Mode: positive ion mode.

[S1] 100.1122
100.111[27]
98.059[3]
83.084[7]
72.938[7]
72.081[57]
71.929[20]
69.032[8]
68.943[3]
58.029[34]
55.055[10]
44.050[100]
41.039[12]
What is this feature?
C6H14N+; most likely C6H13N as [M+H]+. No structure assigned.
Assigned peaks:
- m/z 100.111 C6H14N+ (precursor)
- m/z 72.081 C4H10N+ loss of C2H4
- m/z 55.055 C4H7+ loss of C2H7N
- m/z 44.050 C2H6N+ loss of C4H8
- m/z 41.039 C3H5+ loss of C3H9N
Structure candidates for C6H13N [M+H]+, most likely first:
- CC1CCCCN1, p=0.13
- Cyclohexylamine, NC1CCCCC1, p=0.06
- 2,5-dimethylpyrrolidine, CC1CCC(C)N1, p=0.03
- none of these, p=0.78

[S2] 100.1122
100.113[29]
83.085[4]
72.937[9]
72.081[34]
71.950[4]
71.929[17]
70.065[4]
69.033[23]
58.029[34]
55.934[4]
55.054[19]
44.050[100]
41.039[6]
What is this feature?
C6H14N+; most likely C6H13N as [M+H]+. No structure assigned.
Assigned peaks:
- m/z 100.113 C6H14N+ (precursor)
- m/z 83.085 C6H11+ loss of NH3
- m/z 72.081 C4H10N+ loss of C2H4
- m/z 55.054 C4H7+ loss of C2H7N
- m/z 44.050 C2H6N+ loss of C4H8
- m/z 41.039 C3H5+ loss of C3H9N
Structure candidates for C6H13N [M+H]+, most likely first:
- CC1CCCCN1, p=0.13
- Cyclohexylamine, NC1CCCCC1, p=0.06
- 2,5-dimethylpyrrolidine, CC1CCC(C)N1, p=0.03
- none of these, p=0.78

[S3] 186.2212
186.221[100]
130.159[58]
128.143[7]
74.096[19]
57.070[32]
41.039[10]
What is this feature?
Composition C12H28N+; not identified further.
Assigned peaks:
- m/z 186.221 C12H28N+ (precursor)
- m/z 130.159 C8H20N+ loss of C4H8
- m/z 128.143 C8H18N+ loss of C4H10
- m/z 74.096 C4H12N+
- m/z 57.070 C4H9+
- m/z 41.039 C3H5+

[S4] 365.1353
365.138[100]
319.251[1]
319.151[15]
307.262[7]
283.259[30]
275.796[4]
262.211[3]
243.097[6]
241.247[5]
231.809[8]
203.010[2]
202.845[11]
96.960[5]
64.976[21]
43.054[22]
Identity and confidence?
No confident match or formula.

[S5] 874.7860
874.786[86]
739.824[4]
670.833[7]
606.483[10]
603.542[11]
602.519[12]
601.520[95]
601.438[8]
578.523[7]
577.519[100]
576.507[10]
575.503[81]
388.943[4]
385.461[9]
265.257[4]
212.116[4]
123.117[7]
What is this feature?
triacylglycerol; TG 52:3; C55H100O6; [M+NH4]+. Sum composition; the individual chains are not resolved.
Assigned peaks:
- m/z 874.786 C55H104NO6+ (precursor)
- m/z 601.520 C39H69O4+
- m/z 577.519 C37H69O4+
- m/z 575.503 C37H67O4+
- m/z 123.117 C9H15+

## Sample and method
Source: Homo sapiens
Instrument: 6545 Q-TOF LC/MS
Data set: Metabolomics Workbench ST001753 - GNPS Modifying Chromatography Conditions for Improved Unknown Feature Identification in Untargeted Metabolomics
Tags: GNPS
